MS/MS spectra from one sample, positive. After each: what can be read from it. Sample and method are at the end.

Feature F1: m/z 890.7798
Mz 855.7434 Int 100 = C55H99O6+ loss of H2O + NH3 / Mz 890.7784 Int 98 = C55H104NO7+ (precursor)
Mz 745.7314 Int 49 / Mz 601.5181 Int 39 = C39H69O4+
Mz 575.5018 Int 35 = C37H67O4+ / Mz 573.4866 Int 32 = C37H65O4+
Mz 599.5041 Int 29 / Mz 716.6896 Int 26 = C47H90NO3+
Mz 873.7498 Int 12 = C55H101O7+ loss of NH3 / Mz 703.6920 Int 10
Mz 577.5203 Int 10 = C37H69O4+ / Mz 745.5943 Int 7
Mz 837.7275 Int 4 / Mz 617.5135 Int 4 = C39H69O5+
Interpretation: The ion is C55H104NO7+. Likely class: Glycerolipids. (p = 0.98). It comes off at 9.3 min.

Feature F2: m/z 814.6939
Mz 721.6211 Int 100 = C44H83NO6+• / Mz 184.0730 Int 97 = C9H12O4+•
Mz 797.6349 Int 90 / Mz 197.0804 Int 71 = C10H13O4+
Mz 517.4247 Int 55 = C33H57O4+ / Mz 721.4752 Int 51
Mz 599.5032 Int 50 = C39H67O4+ / Mz 198.0833 Int 31
Mz 573.4865 Int 26 = C37H65O4+ / Mz 519.4380 Int 24 = C33H59O4+
Mz 579.5312 Int 18 / Mz 543.4449 Int 9 = C35H59O4+
Mz 185.0751 Int 9 / Mz 779.6251 Int 8
Interpretation: Formula only (level 4): ion C51H92NO6+; adduct uncertain. It comes off at 9.5 min.

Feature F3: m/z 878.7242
Mz 878.7244 Int 100 = C56H96NO6+ (precursor) / Mz 782.5690 Int 72
Mz 557.4568 Int 15 = C36H61O4+ / Mz 623.5035 Int 10 = C41H67O4+
Mz 184.0736 Int 8 / Mz 337.2740 Int 5 = C21H37O3+
Mz 581.4575 Int 4 = C38H61O4+ / Mz 769.6339 Int 4 = C49H85O6+
Mz 861.6981 Int 4 = C56H93O6+ loss of NH3 / Mz 723.4938 Int 2
Interpretation: Lipid: TG 53:8 (C56H92O6, [M+NH4]+). Only the total of carbons and double bonds is known. It comes off at 9.6 min.

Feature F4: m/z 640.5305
Mz 623.5054 Int 100 = C41H67O4+ loss of NH3 / Mz 241.0860 Int 63 = C15H13O3+
Mz 297.1487 Int 55 = C19H21O3+ / Mz 567.4406 Int 53 = C37H59O4+ loss of C4H11N
Mz 640.5328 Int 50 = C41H70NO4+ (precursor) / Mz 353.2118 Int 50
Mz 199.0753 Int 38 = C13H11O2+ / Mz 511.3796 Int 25 = C33H51O4+
Mz 255.1383 Int 23 = C17H19O2+ / Mz 279.1411 Int 4
Mz 622.6177 Int 4 / Mz 313.2698 Int 3
Interpretation: C41H70NO4+; most likely C41H66O4 as [M+NH4]+. No structure assigned. (p = 0.96). It comes off at 9.7 min.

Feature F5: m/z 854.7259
Mz 854.7218 Int 100 = C54H96NO6+ (precursor) / Mz 599.5032 Int 19 = C39H67O4+
Mz 557.4576 Int 12 = C36H61O4+ / Mz 837.6970 Int 6 = C54H93O6+ loss of NH3
Mz 836.7750 Int 4 / Mz 337.2717 Int 3
Mz 559.4720 Int 3 = C36H63O4+ / Mz 221.1902 Int 2 = C15H25O+
Mz 184.0715 Int 2 / Mz 597.4881 Int 1 = C39H65O4+
Mz 555.4407 Int 1 = C36H59O4+ / Mz 464.3669 Int 1
Mz 339.2882 Int 1 = C21H39O3+ / Mz 819.7409 Int 1
Interpretation: [M+NH4]+ of TG 51:6, C54H92O6 (rule-based lipid annotation). Only the total of carbons and double bonds is known. It comes off at 9.7 min.

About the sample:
Organism: Mus musculus
Run details: material: plasma; treatment: maternal control diet, no BPA; time: 10 months
Study: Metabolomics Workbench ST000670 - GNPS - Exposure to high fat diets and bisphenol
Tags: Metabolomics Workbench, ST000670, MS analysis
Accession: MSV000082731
